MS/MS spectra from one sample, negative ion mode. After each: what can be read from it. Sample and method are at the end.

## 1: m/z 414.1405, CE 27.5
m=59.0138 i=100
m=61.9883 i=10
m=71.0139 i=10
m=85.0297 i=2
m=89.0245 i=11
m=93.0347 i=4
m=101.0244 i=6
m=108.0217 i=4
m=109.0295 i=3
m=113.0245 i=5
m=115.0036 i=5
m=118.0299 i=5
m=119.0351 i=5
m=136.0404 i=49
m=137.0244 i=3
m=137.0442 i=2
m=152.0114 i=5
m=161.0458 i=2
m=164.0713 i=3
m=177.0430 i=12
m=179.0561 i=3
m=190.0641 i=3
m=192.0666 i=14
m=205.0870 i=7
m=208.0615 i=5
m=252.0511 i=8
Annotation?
Likely formula C18H25NO10 ([M-H]-, ion C18H24NO10-).
Peak formulas, by exact mass: 252.0511 C11H10NO6- (C7H14O4 lost); 208.0615 C10H10NO4-; 205.0870 C12H13O3-; 192.0666 C10H10NO3-; 177.0430 C9H7NO3-•; 136.0404 C7H6NO2-; 119.0351 C4H7O4-; 118.0299 C7H4NO-; 115.0036 C4H3O4-; 113.0245 C5H5O3-; 101.0244 C4H5O3-; 89.0245 C3H5O3-; 71.0139 C3H3O2-; 59.0138 C2H3O2-

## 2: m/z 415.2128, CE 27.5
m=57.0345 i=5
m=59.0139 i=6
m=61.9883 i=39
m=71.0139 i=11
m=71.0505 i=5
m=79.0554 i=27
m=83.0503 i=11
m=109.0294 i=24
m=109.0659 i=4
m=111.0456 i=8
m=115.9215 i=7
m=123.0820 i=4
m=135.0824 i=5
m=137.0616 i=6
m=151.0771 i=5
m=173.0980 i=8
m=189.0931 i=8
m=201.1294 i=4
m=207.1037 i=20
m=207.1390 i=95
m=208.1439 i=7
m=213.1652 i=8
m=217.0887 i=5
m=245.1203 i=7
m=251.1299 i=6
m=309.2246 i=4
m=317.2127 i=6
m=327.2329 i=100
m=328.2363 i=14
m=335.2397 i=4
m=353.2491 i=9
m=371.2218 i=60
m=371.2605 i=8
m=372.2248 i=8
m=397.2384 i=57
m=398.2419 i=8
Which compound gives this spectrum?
The ion is C24H31O6-.
Peak formulas, by exact mass: 327.2329 C22H31O2- (C2O4 lost); 317.2127 C20H29O3- (C4H2O3 lost); 251.1299 C14H19O4- (C10H12O2 lost); 213.1652 C16H21-; 207.1390 C13H19O2-; 207.1037 C12H15O3-; 189.0931 C12H13O2-; 173.0980 C12H13O-; 151.0771 C9H11O2-; 137.0616 C8H9O2-; 135.0824 C9H11O-; 123.0820 C8H11O-; 111.0456 C6H7O2-; 109.0659 C7H9O-; 109.0294 C6H5O2-; 83.0503 C5H7O-; 79.0554 C6H7-; 71.0505 C4H7O-; 71.0139 C3H3O2-; 59.0139 C2H3O2-; 57.0345 C3H5O-

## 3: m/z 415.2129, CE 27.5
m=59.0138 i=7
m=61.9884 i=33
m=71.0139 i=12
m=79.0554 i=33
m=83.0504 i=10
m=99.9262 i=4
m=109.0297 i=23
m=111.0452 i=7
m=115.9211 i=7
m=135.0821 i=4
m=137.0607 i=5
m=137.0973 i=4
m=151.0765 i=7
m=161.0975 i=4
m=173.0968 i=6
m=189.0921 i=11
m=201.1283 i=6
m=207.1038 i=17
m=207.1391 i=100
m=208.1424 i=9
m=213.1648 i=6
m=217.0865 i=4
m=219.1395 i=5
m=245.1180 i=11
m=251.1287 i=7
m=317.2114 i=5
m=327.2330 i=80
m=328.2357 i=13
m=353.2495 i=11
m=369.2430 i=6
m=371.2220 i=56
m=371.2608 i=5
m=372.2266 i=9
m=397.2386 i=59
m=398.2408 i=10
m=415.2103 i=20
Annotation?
The ion is C24H31O6-.
Peak formulas, by exact mass: 415.2103 C24H31O6- precursor; 327.2330 C22H31O2- (C2O4 lost); 251.1287 C14H19O4- (C10H12O2 lost); 245.1180 C15H17O3- (C9H14O3 lost); 219.1395 C14H19O2- (C10H12O4 lost); 213.1648 C16H21-; 207.1391 C13H19O2-; 207.1038 C12H15O3-; 201.1283 C14H17O-; 189.0921 C12H13O2-; 173.0968 C12H13O-; 151.0765 C9H11O2-; 137.0973 C9H13O-; 137.0607 C8H9O2-; 135.0821 C9H11O-; 111.0452 C6H7O2-; 109.0297 C6H5O2-; 83.0504 C5H7O-; 79.0554 C6H7-; 71.0139 C3H3O2-; 59.0138 C2H3O2-

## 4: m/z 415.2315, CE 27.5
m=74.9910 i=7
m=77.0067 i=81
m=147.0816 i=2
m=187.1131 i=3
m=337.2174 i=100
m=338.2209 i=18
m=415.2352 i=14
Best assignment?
The ion is C25H35O3S-.
Peak formulas, by exact mass: 415.2352 C25H35O3S- precursor; 337.2174 C23H29O2- (C2H6OS lost); 77.0067 C2H5OS-; 74.9910 C2H3OS-

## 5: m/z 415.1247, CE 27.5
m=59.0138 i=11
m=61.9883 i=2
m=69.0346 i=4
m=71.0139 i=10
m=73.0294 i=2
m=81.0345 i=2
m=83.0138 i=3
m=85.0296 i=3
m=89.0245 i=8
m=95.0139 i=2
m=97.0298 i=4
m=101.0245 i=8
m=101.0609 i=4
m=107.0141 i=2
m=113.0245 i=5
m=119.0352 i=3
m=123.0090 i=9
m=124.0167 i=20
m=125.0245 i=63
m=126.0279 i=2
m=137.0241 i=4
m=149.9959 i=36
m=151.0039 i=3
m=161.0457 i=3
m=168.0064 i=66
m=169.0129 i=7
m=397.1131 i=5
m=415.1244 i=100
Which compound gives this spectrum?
Likely formula C18H24O11 ([M-H]-, ion C18H23O11-).
Peak formulas, by exact mass: 415.1244 C18H23O11- precursor; 168.0064 C7H4O5-•; 161.0457 C6H9O5-; 137.0241 C7H5O3-; 125.0245 C6H5O3-; 124.0167 C6H4O3-•; 119.0352 C4H7O4-; 113.0245 C5H5O3-; 101.0609 C5H9O2-; 101.0245 C4H5O3-; 97.0298 C5H5O2-; 89.0245 C3H5O3-; 85.0296 C4H5O2-; 83.0138 C4H3O2-; 71.0139 C3H3O2-; 69.0346 C4H5O-; 59.0138 C2H3O2-

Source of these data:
Organism listed for the study: Laurus nobilis
MS platform: Q Exactive
Project: Reference metabolome of Laurus nobilis, several tissues, redundant spectra removed
